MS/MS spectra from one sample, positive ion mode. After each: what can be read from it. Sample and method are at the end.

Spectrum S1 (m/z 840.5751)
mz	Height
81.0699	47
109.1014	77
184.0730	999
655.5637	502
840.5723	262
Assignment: Lipid PS 40:4 (C46H82NO10P, [M+H]+); chains and positions are not fixed. Confidence 0.95. Retention time: 929 s.
Peak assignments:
81.0699 C6H9+
109.1014 C8H13+
184.0730 C5H15NO4P+
840.5723 precursor

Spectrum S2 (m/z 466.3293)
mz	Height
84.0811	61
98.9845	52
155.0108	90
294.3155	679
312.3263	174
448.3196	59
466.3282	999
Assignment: C23H49NO6P+; most likely C23H48NO6P as [M+H]+. No structure assigned. Class: Glycerophospholipids. Confidence 0.95. Retention time: 887 s.
Peak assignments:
84.0811 C5H10N+
98.9845 H4O4P+
155.0108 C3H8O5P+
294.3155 C20H40N+
312.3263 C20H42NO+
448.3196 C23H47NO5P+ (H2O lost)
466.3282 precursor

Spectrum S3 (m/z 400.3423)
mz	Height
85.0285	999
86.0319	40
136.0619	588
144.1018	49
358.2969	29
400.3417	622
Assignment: Ion formula C23H46NO4+; adduct and structure open. Class: Fatty Acyls. Confidence 1.00. Retention time: 880 s.
Peak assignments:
85.0285 C4H5O2+
136.0619 C4H10NO4+
144.1018 C7H14NO2+
400.3417 precursor

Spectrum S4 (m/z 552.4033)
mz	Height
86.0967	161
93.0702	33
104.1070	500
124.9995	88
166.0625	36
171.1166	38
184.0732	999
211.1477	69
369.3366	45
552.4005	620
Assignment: LPC 20:0, C28H58NO7P, [M+H]+; lysophosphatidylcholine by its class-specific fragments. Retention time: 935 s.
Peak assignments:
86.0967 C5H12N+
104.1070 C5H14NO+
124.9995 C2H6O4P+
184.0732 C5H15NO4P+
369.3366 C23H45O3+
552.4005 precursor

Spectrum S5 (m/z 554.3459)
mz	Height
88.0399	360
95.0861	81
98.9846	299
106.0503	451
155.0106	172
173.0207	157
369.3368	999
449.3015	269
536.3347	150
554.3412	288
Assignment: Lipid LPS 20:0 (C26H52NO9P, [M+H]+); chains and positions are not fixed. Confidence 0.91. Retention time: 896 s.
Peak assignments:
88.0399 C3H6NO2+
95.0861 C7H11+
98.9846 H4O4P+
106.0503 C3H8NO3+
155.0106 C3H8O5P+
173.0207 C3H10O6P+
369.3368 C23H45O3+
536.3347 C26H51NO8P+ (H2O lost)
554.3412 precursor

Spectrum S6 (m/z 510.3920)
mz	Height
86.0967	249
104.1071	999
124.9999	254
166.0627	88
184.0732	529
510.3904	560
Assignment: Lipid LPC O-18:0 (C26H56NO6P, [M+H]+), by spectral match. (ether lysophosphatidylcholine). Retention time: 887 s.
Peak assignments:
86.0967 C5H12N+
104.1071 C5H14NO+
124.9999 C2H6O4P+
166.0627 C5H13NO3P+
184.0732 C5H15NO4P+
510.3904 precursor

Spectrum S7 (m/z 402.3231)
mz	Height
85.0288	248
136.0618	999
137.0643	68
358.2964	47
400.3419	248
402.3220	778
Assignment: C23H40N5O+; most likely C23H39N5O as [M+H]+. No structure assigned. Confidence 0.98. Retention time: 887 s.
Candidates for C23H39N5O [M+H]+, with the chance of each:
CCCCCCCCCCCCCCCCCC(=O)Nc1ncnc2nc[nH]c12 (in silico): 0.20
none of these: 0.80
Peak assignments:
136.0618 C5H6N5+
358.2964 C21H36N5+ (C2H4O lost)
402.3220 precursor

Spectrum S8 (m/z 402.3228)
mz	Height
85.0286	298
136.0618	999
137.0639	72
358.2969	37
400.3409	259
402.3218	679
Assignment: C23H40N5O+; most likely C23H39N5O as [M+H]+. No structure assigned. Confidence 0.98. Retention time: 885 s.
Candidates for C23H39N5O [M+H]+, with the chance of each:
CCCCCCCCCCCCCCCCCC(=O)Nc1ncnc2nc[nH]c12 (in silico): 0.20
none of these: 0.80
Peak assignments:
136.0618 C5H6N5+
402.3218 precursor

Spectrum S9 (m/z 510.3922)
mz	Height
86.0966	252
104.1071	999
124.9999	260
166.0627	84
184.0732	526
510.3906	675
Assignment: Lipid LPC O-18:0 (C26H56NO6P, [M+H]+), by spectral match. (ether lysophosphatidylcholine). Retention time: 884 s.
Peak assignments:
86.0966 C5H12N+
104.1071 C5H14NO+
124.9999 C2H6O4P+
166.0627 C5H13NO3P+
184.0732 C5H15NO4P+
510.3906 precursor

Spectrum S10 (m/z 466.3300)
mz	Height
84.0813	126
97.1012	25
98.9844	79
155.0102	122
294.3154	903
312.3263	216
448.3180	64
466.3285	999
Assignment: C23H49NO6P+; most likely C23H48NO6P as [M+H]+. No structure assigned. Class: Glycerophospholipids. Confidence 0.94. Retention time: 888 s.
Peak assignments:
84.0813 C5H10N+
98.9844 H4O4P+
155.0102 C3H8O5P+
294.3154 C20H40N+
312.3263 C20H42NO+
448.3180 C23H47NO5P+ (H2O lost)
466.3285 precursor

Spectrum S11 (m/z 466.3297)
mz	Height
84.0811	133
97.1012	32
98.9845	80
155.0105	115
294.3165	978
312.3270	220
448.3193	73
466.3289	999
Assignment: C23H49NO6P+; most likely C23H48NO6P as [M+H]+. No structure assigned. Class: Glycerophospholipids. Confidence 0.94. Retention time: 889 s.
Peak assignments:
84.0811 C5H10N+
98.9845 H4O4P+
155.0105 C3H8O5P+
294.3165 C20H40N+
312.3270 C20H42NO+
448.3193 C23H47NO5P+ (H2O lost)
466.3289 precursor

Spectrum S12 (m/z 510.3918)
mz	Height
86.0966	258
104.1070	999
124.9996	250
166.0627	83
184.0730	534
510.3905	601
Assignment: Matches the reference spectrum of LPC O-18:0: C26H56NO6P, ion [M+H]+. Class: ether lysophosphatidylcholine. Retention time: 885 s.
Peak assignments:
86.0966 C5H12N+
104.1070 C5H14NO+
124.9996 C2H6O4P+
166.0627 C5H13NO3P+
184.0730 C5H15NO4P+
510.3905 precursor

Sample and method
Organism or sample type: Orbicella faveolata
Instrument: impact II
Study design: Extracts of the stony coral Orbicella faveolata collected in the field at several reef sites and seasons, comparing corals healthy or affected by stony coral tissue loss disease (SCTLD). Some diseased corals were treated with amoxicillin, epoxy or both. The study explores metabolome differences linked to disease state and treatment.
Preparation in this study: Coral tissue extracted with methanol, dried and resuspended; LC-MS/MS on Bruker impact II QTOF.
Sample metadata: material: coral tissue extract; setting: Sand; health: healthy (SCTLD absent); time: Fall
Dataset: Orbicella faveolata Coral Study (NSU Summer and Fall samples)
